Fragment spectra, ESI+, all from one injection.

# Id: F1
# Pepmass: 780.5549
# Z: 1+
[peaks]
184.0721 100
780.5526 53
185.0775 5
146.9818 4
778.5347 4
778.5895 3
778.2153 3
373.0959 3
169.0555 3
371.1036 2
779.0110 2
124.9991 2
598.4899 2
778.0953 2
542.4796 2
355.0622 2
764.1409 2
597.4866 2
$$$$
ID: C44H79NO8P+; most likely C44H78NO8P as [M+H]+. No structure assigned. (p = 0.94). It comes off at 11.2 min.
Annotated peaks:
  184.0721 C5H15NO4P+
  780.5526 precursor

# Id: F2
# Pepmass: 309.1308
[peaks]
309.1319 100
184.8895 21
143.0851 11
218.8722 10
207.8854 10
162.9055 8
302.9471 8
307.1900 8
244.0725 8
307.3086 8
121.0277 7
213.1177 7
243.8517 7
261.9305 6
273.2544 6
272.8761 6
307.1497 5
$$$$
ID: Not annotated. It comes off at 11.2 min.

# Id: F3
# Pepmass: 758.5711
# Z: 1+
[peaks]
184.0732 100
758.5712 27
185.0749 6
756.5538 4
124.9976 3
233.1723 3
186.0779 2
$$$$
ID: Lipid: PC 34:2 (C42H80NO8P, [M+H]+). Only the total of carbons and double bonds is known. It comes off at 11.4 min.
Annotated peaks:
  184.0732 C5H15NO4P+
  758.5712 precursor

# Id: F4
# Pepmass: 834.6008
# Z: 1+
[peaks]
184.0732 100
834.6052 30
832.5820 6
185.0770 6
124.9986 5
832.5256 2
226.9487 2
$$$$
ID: Level 3: PC 40:6 | C48H84NO8P | [M+H]+. Only the total of carbons and double bonds is known. It comes off at 12.0 min.
Annotated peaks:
  124.9986 C2H6O4P+
  184.0732 C5H15NO4P+
  834.6052 precursor

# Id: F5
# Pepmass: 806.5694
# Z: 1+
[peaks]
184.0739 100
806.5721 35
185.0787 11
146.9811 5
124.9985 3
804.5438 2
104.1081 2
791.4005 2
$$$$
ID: C46H81NO8P+; most likely C46H80NO8P as [M+H]+. No structure assigned. (p = 0.91). It comes off at 12.9 min.
Annotated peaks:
  184.0739 C5H15NO4P+
  806.5721 precursor

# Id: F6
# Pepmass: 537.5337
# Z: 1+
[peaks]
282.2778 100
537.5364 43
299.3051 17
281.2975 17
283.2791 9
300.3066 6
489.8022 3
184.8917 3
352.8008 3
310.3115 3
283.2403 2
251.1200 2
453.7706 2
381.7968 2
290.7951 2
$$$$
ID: C34H69N2O2+; most likely C34H68N2O2 as [M+H]+. No structure assigned. Likely class: Fatty Acyls. (p = 0.95). It comes off at 12.9 min.
Annotated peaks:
  281.2975 C18H37N2+
  282.2778 C18H36NO+
  299.3051 C18H39N2O+
  537.5364 precursor
Chance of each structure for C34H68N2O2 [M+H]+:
  N-[2-(hexadecanoylamino)ethyl]hexadecanamide, CCCCCCCCCCCCCCCC(=O)NCCNC(=O)CCCCCCCCCCCCCCC 38%
  not listed 62%

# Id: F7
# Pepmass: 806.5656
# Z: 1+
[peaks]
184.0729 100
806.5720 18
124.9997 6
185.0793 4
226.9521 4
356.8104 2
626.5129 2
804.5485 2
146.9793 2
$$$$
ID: C46H81NO8P+; most likely C46H80NO8P as [M+H]+. No structure assigned. Likely class: Glycerophospholipids. (p = 0.90). It comes off at 14.7 min.
Annotated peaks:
  124.9997 C2H6O4P+
  184.0729 C5H15NO4P+
  806.5720 precursor

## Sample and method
Species: Mus musculus
MS platform: Bruker impact HD (Q-TOF)
Preparation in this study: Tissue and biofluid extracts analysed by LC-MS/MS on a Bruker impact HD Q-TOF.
Time: embryonic day 17.5
Data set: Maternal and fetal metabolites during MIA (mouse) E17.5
Tags: Microbiome, pregnancy, fetomaternal
